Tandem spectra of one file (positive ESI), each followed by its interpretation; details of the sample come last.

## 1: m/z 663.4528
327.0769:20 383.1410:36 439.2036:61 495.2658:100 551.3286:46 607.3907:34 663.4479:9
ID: Putatively Tris(2,4-di-tert-butylphenyl)phosphate (C42H63O4P, [M+H]+): CC(C)(C)c1ccc(OP(=O)(Oc2ccc(C(C)(C)C)cc2C(C)(C)C)Oc2ccc(C(C)(C)C)cc2C(C)(C)C)c(C(C)(C)C)c1. (Organic acids and derivatives / Organic phosphoric acids and derivatives). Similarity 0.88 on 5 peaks. Observed at 369 s.
Assigned peaks: 663.4479 C42H64O4P+ (precursor) | 607.3907 C38H56O4P+ | 551.3286 C34H48O4P+ | 495.2658 C30H40O4P+ | 439.2036 C26H32O4P+ | 383.1410 C22H24O4P+

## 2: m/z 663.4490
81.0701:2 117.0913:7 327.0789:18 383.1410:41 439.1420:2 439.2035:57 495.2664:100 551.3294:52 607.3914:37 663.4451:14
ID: [M+H]+, C42H63O4P, CC(C)(C)c1ccc(OP(=O)(Oc2ccc(C(C)(C)C)cc2C(C)(C)C)Oc2ccc(C(C)(C)C)cc2C(C)(C)C)c(C(C)(C)C)c1, Tris(2,4-di-tert-butylphenyl)phosphate [level 2]. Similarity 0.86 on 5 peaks. Observed at 371 s.
Assigned peaks: 607.3914 C38H56O4P+ | 551.3294 C34H48O4P+ | 495.2664 C30H40O4P+ | 439.2035 C26H32O4P+ | 383.1410 C22H24O4P+

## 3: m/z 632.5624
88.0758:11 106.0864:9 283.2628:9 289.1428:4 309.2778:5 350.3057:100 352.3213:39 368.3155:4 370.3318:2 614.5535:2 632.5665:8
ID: Likely formula C40H73NO4 ([M+H]+, ion C40H74NO4+). Likely class: Fatty Acyls. (p = 0.99). Observed at 377 s.
Chance of each structure for C40H73NO4 [M+H]+: CCCCCC=CCC=CCCCCCCCC(=O)N(CCO)CCOC(=O)CCCCCCCC=CCCCCCCCC (in silico): 8% | CCCCCC=CCC=CCCCCCCCC(=O)OCCNCCOC(=O)CCCCCCCC=CCCCCCCCC (in silico): 5% | none of these: 87%
Assigned peaks: 632.5665 C40H74NO4+ (precursor) | 352.3213 C22H42NO2+ | 350.3057 C22H40NO2+ | 309.2778 C20H37O2+ | 283.2628 C18H35O2+ | 106.0864 C4H12NO2+ | 88.0758 C4H10NO+

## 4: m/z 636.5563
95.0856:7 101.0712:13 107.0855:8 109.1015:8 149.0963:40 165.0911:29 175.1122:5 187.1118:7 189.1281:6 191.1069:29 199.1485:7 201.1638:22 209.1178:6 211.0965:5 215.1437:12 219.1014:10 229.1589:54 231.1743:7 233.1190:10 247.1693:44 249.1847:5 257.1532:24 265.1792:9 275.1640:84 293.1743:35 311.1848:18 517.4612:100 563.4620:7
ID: Likely formula C39H70O5 ([M+NH4]+, ion C39H74NO5+). (p = 0.98). Observed at 384 s.
Assigned peaks: 517.4612 C34H61O3+ | 311.1848 C17H27O5+ | 293.1743 C17H25O4+ | 275.1640 C17H23O3+ | 265.1792 C16H25O3+ | 257.1532 C17H21O2+ | 249.1847 C16H25O2+ | 247.1693 C16H23O2+ | 233.1190 C14H17O3+ | 231.1743 C16H23O+ | 229.1589 C16H21O+ | 219.1014 C13H15O3+ | 215.1437 C15H19O+ | 211.0965 C11H15O4+ | 209.1178 C12H17O3+ | 201.1638 C15H21+ | 199.1485 C15H19+ | 191.1069 C12H15O2+ | 189.1281 C13H17O+ | 187.1118 C13H15O+ | 175.1122 C12H15O+ | 165.0911 C10H13O2+ | 149.0963 C10H13O+ | 109.1015 C8H13+ | 107.0855 C8H11+ | 95.0856 C7H11+

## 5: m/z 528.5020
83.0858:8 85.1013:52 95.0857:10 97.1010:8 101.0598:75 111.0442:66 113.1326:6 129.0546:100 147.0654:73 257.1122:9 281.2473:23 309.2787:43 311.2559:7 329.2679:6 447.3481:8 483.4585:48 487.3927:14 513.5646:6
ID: Likely formula C32H62O4 ([M+NH4]+, ion C32H66NO4+). Likely class: Fatty Acyls. (p = 0.98). Observed at 388 s.
Assigned peaks: 329.2679 C19H37O4+ | 281.2473 C18H33O2+ | 147.0654 C6H11O4+ | 129.0546 C6H9O3+ | 113.1326 C8H17+ | 111.0442 C6H7O2+ | 101.0598 C5H9O2+ | 97.1010 C7H13+ | 95.0857 C7H11+ | 85.1013 C6H13+ | 83.0858 C6H11+

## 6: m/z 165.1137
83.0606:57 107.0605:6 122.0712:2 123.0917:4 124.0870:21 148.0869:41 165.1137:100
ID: Composition C8H13N4+; not identified further. (p = 1.00). Observed at 447 s.
Assigned peaks: 165.1137 C8H13N4+ (precursor) | 148.0869 C8H10N3+ | 124.0870 C6H10N3+ | 123.0917 C7H11N2+ | 107.0605 C6H7N2+ | 83.0606 C4H7N2+

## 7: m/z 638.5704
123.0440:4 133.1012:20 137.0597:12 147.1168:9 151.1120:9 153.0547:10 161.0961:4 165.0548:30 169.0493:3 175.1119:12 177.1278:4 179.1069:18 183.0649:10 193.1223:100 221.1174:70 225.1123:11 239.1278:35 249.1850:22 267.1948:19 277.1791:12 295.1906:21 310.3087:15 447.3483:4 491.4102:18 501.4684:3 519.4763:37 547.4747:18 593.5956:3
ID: Likely formula C39H72O5 ([M+NH4]+, ion C39H76NO5+). (p = 0.93). Observed at 449 s.
Assigned peaks: 519.4763 C34H63O3+ | 310.3087 C20H40NO+ | 295.1906 C17H27O4+ | 277.1791 C17H25O3+ | 267.1948 C16H27O3+ | 249.1850 C16H25O2+ | 239.1278 C13H19O4+ | 225.1123 C12H17O4+ | 221.1174 C13H17O3+ | 193.1223 C12H17O2+ | 183.0649 C9H11O4+ | 179.1069 C11H15O2+ | 177.1278 C12H17O+ | 175.1119 C12H15O+ | 165.0548 C9H9O3+ | 161.0961 C11H13O+ | 153.0547 C8H9O3+ | 151.1120 C10H15O+ | 147.1168 C11H15+ | 137.0597 C8H9O2+ | 133.1012 C10H13+

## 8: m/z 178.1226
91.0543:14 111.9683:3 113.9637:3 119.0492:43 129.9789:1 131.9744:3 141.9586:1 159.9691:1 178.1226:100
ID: Composition C11H16NO+; not identified further. (p = 1.00). Observed at 468 s.
Chance of each structure for C11H16NO [M]+: [(E)-2-(4-hydroxyphenyl)ethenyl]-trimethylazanium, C[N+](C)(C)C=Cc1ccc(O)cc1: 12% | trimethyl(phenacyl)azanium, C[N+](C)(C)CC(=O)c1ccccc1: 10% | trimethyl-(4-methylbenzoyl)azanium, Cc1ccc(C(=O)[N+](C)(C)C)cc1: 6% | (2-formylphenyl)methyl-trimethylazanium, C[N+](C)(C)Cc1ccccc1C=O: 5% | none of these: 67%
Assigned peaks: 178.1226 C11H16NO+ (precursor) | 119.0492 C8H7O+ | 91.0543 C7H7+

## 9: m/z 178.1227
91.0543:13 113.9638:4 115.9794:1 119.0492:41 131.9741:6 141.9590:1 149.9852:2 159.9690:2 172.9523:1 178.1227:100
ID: Composition C11H16NO+; not identified further. (p = 1.00). Observed at 473 s.
Chance of each structure for C11H16NO [M]+: [(E)-2-(4-hydroxyphenyl)ethenyl]-trimethylazanium, C[N+](C)(C)C=Cc1ccc(O)cc1: 12% | trimethyl(phenacyl)azanium, C[N+](C)(C)CC(=O)c1ccccc1: 10% | trimethyl-(4-methylbenzoyl)azanium, Cc1ccc(C(=O)[N+](C)(C)C)cc1: 6% | (2-formylphenyl)methyl-trimethylazanium, C[N+](C)(C)Cc1ccccc1C=O: 5% | none of these: 67%
Assigned peaks: 178.1227 C11H16NO+ (precursor) | 119.0492 C8H7O+ | 91.0543 C7H7+

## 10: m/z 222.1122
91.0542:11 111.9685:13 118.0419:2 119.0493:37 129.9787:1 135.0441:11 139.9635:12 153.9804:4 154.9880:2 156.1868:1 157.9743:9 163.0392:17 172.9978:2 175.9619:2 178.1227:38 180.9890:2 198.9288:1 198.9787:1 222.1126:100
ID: Composition C12H16NO3+; not identified further. (p = 1.00). Observed at 483 s.
Assigned peaks: 222.1126 C12H16NO3+ (precursor) | 178.1227 C11H16NO+ | 163.0392 C9H7O3+ | 135.0441 C8H7O2+ | 119.0493 C8H7O+ | 91.0542 C7H7+

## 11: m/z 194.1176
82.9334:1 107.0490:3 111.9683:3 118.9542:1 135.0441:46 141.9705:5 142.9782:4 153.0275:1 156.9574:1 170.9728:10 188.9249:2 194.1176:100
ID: Composition C11H16NO2+; not identified further. (p = 0.99). Observed at 486 s.
Assigned peaks: 194.1176 C11H16NO2+ (precursor) | 135.0441 C8H7O2+ | 107.0490 C7H7O+

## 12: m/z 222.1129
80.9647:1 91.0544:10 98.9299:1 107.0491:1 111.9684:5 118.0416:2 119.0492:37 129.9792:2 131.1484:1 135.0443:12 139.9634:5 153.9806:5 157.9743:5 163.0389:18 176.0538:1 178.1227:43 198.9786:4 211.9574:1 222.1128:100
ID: Composition C12H16NO3+; not identified further. (p = 1.00). Observed at 489 s.
Assigned peaks: 222.1128 C12H16NO3+ (precursor) | 178.1227 C11H16NO+ | 163.0389 C9H7O3+ | 135.0443 C8H7O2+ | 119.0492 C8H7O+ | 91.0544 C7H7+

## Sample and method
Acquired on: Q-Exactive
Study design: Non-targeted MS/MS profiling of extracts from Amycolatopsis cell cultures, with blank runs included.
Run type: blank
Method: Q-Exactive LC-MS/MS
Project: Amycolatopsis Extracts
Keywords: Amycolatopsis, LC-MS/MS, extracts
MassIVE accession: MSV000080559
